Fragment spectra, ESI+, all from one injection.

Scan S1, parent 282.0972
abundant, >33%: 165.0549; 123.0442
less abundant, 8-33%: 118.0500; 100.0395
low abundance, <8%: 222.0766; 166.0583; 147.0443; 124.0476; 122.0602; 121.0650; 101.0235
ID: Ion C13H16NO6+, likely [M+H]+ of C13H15NO6; structure open. Class: Phenylpropanoic acids. Retention time: 47 s.
Candidates for C13H15NO6 [M+H]+, with the chance of each: O=C(O)CCC(=O)NC(CC(=O)O)c1ccc(O)cc1 (in silico), p=18%; something else, p=82%
Fragment ions: m/z 100.0395 C4H6NO2+ loss of C9H10O4; m/z 101.0235 C4H5O3+ loss of C9H11NO3; m/z 118.0500 C4H8NO3+ loss of C9H8O3; m/z 123.0442 C7H7O2+ loss of C6H9NO4; m/z 165.0549 C9H9O3+ loss of C4H7NO3

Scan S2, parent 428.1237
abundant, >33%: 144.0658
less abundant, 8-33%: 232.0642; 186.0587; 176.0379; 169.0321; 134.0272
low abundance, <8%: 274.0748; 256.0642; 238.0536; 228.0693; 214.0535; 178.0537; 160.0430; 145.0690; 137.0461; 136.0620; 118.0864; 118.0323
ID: Ion C16H22N5O7S+, likely [M+H]+ of C16H21N5O7S; structure open. Retention time: 54 s.
Candidates for C16H21N5O7S [M+H]+, with the chance of each: CC(=O)NC(CCSCC1OC(n2cnc3c(O)ncnc32)C(O)C1O)C(=O)O (in silico), p=22%; something else, p=78%
Fragment ions: m/z 118.0323 C4H8NOS+; m/z 134.0272 C4H8NO2S+; m/z 137.0461 C5H5N4O+; m/z 144.0658 C6H10NO3+; m/z 160.0430 C6H10NO2S+; m/z 169.0321 C8H9O2S+; m/z 176.0379 C6H10NO3S+; m/z 186.0587 C8H12NO2S+; m/z 228.0693 C10H14NO3S+; m/z 256.0642 C11H14NO4S+ loss of C5H8N4O3

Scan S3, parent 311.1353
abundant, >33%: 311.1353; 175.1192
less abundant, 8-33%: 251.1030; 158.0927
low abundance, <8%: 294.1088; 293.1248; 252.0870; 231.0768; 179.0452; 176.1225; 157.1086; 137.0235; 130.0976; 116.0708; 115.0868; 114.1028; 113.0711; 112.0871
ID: Ion C13H19N4O5+, likely [M+H]+ of C13H18N4O5; structure open. Class: Carboxylic acids and derivatives. Retention time: 48 s.
Fragment ions: m/z 158.0927 C6H12N3O2+ loss of C7H7NO3; m/z 175.1192 C6H15N4O2+ loss of C7H4O3; m/z 251.1030 C12H15N2O4+ loss of CH4N2O; m/z 252.0870 C12H14NO5+ loss of CH5N3; m/z 311.1353 precursor

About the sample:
Sample origin: Streptomyces sp.
Acquired on: Q Exactive
Run details: time: 14 days; material: culture extract; extract: methanol; method: C18 reversed phase, positive mode DDA, Q Exactive; medium: ISP-2 agar
Title: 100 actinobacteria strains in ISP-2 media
